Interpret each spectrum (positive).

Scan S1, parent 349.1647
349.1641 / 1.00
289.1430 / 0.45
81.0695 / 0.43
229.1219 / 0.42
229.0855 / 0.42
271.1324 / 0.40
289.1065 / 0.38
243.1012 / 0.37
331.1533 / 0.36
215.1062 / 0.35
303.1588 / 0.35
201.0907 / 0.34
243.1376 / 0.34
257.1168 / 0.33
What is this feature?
Ion formula C19H25O6+; adduct and structure open. Confidence 1.00. RT = 6.6 min

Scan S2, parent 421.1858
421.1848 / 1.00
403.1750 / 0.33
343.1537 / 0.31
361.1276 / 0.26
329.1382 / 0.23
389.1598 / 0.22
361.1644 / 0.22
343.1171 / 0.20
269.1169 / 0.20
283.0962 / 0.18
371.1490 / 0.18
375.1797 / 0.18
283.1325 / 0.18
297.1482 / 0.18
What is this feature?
Likely formula C22H28O8 ([M+H]+, ion C22H29O8+). Confidence 0.90. RT = 6.7 min

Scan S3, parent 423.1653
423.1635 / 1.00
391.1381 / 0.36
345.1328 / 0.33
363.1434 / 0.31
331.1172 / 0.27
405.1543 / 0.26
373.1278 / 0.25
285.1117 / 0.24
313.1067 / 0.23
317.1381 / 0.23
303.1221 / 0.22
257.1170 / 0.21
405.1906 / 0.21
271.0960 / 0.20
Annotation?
Likely formula C21H26O9 ([M+H]+, ion C21H27O9+). Confidence 0.83. RT = 6.6 min.
Ranked candidates for C21H26O9 [M+H]+: COC1C(=O)OC2OC34C(=O)OC5CC(C(C)(C)C)C21C53CC1OC(=O)C(C)C14O: 6% | C=C(C)C1CC2OC(=O)C34OC5OC(=O)C(OC)C51C23CC1OC(O)C(C)C14OC: 6% | other: 88%

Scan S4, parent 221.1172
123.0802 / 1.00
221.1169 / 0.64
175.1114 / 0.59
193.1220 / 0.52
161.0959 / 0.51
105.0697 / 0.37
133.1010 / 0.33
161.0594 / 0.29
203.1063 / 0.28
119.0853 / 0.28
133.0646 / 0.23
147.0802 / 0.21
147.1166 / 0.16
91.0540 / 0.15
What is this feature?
Ion formula C13H17O3+; adduct and structure open. Confidence 1.00. RT = 6.6 min

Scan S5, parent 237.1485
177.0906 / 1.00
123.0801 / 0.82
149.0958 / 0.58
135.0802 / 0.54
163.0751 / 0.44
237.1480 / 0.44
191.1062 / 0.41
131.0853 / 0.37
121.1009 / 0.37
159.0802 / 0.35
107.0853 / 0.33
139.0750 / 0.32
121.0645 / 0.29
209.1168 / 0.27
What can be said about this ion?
Ion formula C14H21O3+; adduct and structure open. Confidence 1.00. RT = 6.6 min

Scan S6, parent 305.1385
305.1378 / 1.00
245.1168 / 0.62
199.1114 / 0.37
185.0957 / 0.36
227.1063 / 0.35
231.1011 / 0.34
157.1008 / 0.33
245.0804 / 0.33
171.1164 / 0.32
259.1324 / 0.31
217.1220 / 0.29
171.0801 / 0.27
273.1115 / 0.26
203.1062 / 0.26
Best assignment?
Ion formula C17H21O5+; adduct and structure open. Confidence 1.00. RT = 6.6 min

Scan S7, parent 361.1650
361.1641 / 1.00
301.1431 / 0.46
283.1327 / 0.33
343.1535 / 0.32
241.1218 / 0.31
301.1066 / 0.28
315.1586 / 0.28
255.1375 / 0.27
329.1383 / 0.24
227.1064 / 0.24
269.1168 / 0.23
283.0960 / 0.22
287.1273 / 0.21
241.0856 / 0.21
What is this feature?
Ion formula C20H25O6+; adduct and structure open. May be an in-source fragment. Confidence 1.00. RT = 6.6 min

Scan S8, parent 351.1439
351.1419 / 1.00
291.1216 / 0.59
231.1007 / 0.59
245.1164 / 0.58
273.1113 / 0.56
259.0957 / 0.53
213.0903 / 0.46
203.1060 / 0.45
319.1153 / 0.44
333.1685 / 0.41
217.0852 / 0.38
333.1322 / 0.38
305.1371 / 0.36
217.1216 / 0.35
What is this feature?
Likely formula C18H22O7 ([M+H]+, ion C18H23O7+). Confidence 0.89. RT = 6.6 min

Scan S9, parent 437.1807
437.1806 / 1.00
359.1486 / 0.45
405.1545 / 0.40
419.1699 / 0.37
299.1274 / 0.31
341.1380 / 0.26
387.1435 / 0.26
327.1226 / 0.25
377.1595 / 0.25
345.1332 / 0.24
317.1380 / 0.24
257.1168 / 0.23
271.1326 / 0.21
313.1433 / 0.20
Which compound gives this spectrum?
Likely formula C22H28O9 ([M+H]+, ion C22H29O9+). Confidence 0.88. RT = 6.6 min

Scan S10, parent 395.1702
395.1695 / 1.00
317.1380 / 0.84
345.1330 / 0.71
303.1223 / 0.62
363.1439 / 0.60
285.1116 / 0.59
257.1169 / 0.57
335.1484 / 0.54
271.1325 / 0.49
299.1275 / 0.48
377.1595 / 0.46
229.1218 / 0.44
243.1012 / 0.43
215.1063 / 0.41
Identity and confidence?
Likely formula C20H26O8 ([M+H]+, ion C20H27O8+). Confidence 0.97. RT = 6.6 min

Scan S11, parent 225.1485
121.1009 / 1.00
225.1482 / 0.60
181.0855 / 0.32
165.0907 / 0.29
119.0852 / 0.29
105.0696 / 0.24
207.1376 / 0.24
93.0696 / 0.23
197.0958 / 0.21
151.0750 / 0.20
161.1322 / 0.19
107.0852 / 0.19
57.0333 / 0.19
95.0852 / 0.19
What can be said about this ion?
Ion formula C13H21O3+; adduct and structure open. Confidence 1.00. RT = 6.6 min

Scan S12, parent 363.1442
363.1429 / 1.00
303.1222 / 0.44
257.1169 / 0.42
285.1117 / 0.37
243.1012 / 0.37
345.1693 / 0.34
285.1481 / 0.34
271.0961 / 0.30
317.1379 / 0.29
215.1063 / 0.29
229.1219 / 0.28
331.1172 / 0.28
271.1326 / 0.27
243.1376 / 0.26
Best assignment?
Ion formula C19H23O7+; adduct and structure open. Confidence 1.00. RT = 6.6 min

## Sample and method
Mass spectrometer: Orbitrap Fusion Lumos
Preparation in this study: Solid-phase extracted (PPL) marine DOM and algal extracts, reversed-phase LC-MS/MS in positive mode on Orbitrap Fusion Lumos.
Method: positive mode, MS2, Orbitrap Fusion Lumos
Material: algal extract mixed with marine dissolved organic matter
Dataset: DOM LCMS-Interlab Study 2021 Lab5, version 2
